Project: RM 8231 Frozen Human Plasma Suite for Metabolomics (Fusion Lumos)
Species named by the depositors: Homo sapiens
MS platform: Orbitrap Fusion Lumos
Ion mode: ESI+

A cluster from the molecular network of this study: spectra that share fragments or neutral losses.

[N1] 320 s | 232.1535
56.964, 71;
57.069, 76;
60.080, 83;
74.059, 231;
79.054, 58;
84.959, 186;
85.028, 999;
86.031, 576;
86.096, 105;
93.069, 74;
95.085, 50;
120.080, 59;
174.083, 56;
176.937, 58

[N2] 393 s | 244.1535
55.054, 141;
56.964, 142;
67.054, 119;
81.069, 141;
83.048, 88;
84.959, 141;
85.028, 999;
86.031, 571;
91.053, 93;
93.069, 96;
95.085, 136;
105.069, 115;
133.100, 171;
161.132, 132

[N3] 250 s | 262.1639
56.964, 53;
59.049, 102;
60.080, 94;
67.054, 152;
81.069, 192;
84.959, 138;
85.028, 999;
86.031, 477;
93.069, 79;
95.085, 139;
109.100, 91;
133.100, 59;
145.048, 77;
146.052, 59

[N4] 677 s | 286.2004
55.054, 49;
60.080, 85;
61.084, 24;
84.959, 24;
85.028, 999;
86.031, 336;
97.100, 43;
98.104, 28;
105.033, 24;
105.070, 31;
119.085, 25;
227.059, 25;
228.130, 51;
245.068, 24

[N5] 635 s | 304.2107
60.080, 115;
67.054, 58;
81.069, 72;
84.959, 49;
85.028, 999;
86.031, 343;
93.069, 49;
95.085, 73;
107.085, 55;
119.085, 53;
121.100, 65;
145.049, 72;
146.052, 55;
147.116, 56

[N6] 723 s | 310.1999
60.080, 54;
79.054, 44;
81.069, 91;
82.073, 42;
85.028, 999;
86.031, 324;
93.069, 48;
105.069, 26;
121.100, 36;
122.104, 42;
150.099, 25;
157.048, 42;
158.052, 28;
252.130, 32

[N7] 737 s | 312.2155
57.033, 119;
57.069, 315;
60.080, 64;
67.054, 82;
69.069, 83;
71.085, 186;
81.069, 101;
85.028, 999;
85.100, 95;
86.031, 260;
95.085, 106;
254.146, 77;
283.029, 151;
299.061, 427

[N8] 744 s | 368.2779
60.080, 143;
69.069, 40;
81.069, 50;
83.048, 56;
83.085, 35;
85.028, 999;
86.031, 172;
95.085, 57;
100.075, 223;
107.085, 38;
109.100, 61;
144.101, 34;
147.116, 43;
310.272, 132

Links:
N5 - N4: 18.010 (+H2O)
N6 - N4: 24.000 (+C2)
N4 - N1: 54.047 (+C4H6)
N4 - N2: 42.047 (+C3H6)
N5 - N3: 42.047 (+C3H6)
N8 - N6: 58.078 (+C4H10)
N7 - N6: 2.016 (+H2)

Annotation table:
N4: CAR 8:1, C15H27NO4, [M+H]+; acylcarnitine by its class-specific fragments.
N5: CAR 8:0;O, C15H29NO5, [M+H]+; acylcarnitine by its class-specific fragments. The places of the oxygens and of any double bond are not determined.
N6: Fragments are those of a acylcarnitine. Mass fits CAR 10:3, C17H27NO4, as [M+H]+. Double-bond position and branching are not determined.
N1: Lipid: CAR 4:0 (C11H21NO4, [M+H]+). Branching and the place of the chain on the backbone are not determined.
N2: Ion formula C12H22NO4+; adduct and structure open. Confidence 0.98.
N3: Peaks explained: 95.085 C7H11+, 85.028 C4H5O2+, 81.069 C6H9+, 67.054 C5H7+, 60.080 C3H10N+, 59.049 C3H7O+. acylcarnitine; CAR 5:0;O; C12H23NO5; [M+H]+.
N8: Ion formula C21H38NO4+; adduct and structure open. Class: Fatty Acyls. Confidence 1.00.
N7: CAR 10:2, C17H29NO4, [M+H]+; acylcarnitine by its class-specific fragments.
